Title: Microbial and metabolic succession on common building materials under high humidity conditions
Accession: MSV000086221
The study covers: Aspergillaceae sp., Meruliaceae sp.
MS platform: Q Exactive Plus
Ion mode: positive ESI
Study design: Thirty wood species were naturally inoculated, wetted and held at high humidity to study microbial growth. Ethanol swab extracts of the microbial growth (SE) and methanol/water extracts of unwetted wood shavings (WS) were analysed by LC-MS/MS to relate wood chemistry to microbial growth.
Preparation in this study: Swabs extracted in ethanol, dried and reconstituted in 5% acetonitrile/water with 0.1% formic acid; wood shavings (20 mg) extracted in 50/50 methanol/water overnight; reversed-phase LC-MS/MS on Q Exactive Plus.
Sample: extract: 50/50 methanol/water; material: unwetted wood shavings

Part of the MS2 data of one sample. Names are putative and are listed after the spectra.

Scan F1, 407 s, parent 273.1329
m/z 181.086, intensity 100, ion C10H13O3+ loss of C3H8O3; m/z 184.073, intensity 72, ion C9H12O4+•; m/z 153.054, intensity 27, ion C8H9O3+; m/z 199.096, intensity 24, ion C10H15O4+ loss of C3H6O2; m/z 95.049, intensity 10, ion C6H7O+; m/z 155.070, intensity 10, ion C8H11O3+; m/z 121.065, intensity 10, ion C8H9O+; m/z 183.066, intensity 10, ion C9H11O4+ loss of C4H10O2
m/z 207.101, intensity 8, ion C12H15O3+ loss of CH6O3; m/z 137.059, intensity 8, ion C8H9O2+
Scan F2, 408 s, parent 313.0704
m/z 91.054, intensity 100, ion C7H7+; m/z 149.023, intensity 45, ion C8H5O3+; m/z 313.070, intensity 12, ion precursor; m/z 281.044, intensity 10, ion C16H9O5+ loss of CH4O; m/z 92.057, intensity 1; m/z 253.048, intensity 1; m/z 233.116, intensity 1; m/z 279.123, intensity 1
Scan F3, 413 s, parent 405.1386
m/z 153.018, intensity 100, ion C7H5O4+; m/z 121.028, intensity 69, ion C7H5O2+; m/z 171.029, intensity 13, ion C7H7O5+; m/z 316.095, intensity 12, ion C17H16O6+•; m/z 127.039, intensity 6, ion C6H7O3+; m/z 195.065, intensity 5, ion C10H11O4+; m/z 302.019, intensity 5; m/z 203.071, intensity 4
m/z 231.063, intensity 4; m/z 137.060, intensity 4
Scan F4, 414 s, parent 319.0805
m/z 301.071, intensity 100, ion C16H13O6+ loss of H2O; m/z 255.065, intensity 33, ion C15H11O4+ loss of CH2O2 + H2O; m/z 157.050, intensity 15, ion C7H9O4+; m/z 273.075, intensity 14, ion C15H13O5+ loss of CH2O2; m/z 137.060, intensity 9, ion C8H9O2+; m/z 269.044, intensity 8, ion C15H9O5+ loss of CH6O2; m/z 131.942, intensity 8; m/z 302.075, intensity 7
m/z 118.123, intensity 6
Scan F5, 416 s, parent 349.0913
m/z 137.060, intensity 100, ion C8H9O2+; m/z 313.070, intensity 94, ion C17H13O6+ loss of 2 H2O; m/z 281.044, intensity 80, ion C16H9O5+ loss of CH8O3; m/z 301.070, intensity 40, ion C16H13O6+ loss of CH4O2; m/z 253.049, intensity 16, ion C15H9O4+ loss of C2H8O4; m/z 295.060, intensity 14, ion C17H11O5+ loss of 3 H2O; m/z 282.049, intensity 13; m/z 314.073, intensity 8
m/z 267.065, intensity 8, ion C16H11O4+ loss of CH6O4; m/z 298.047, intensity 8

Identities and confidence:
F1 (273.1329): Best formula C13H20O6 as [M+H]+; not identified further.
F2 (313.0704): The ion is C17H13O6+. Another ion of the same compound would help confirm this.
F3 (405.1386): Tentative composition C17H25O11+.
F4 (319.0805): C16H15O7+; most likely C16H14O7 as [M+H]+. No structure assigned.
F5 (349.0913): C17H17O8+; most likely C17H16O8 as [M+H]+. No structure assigned.
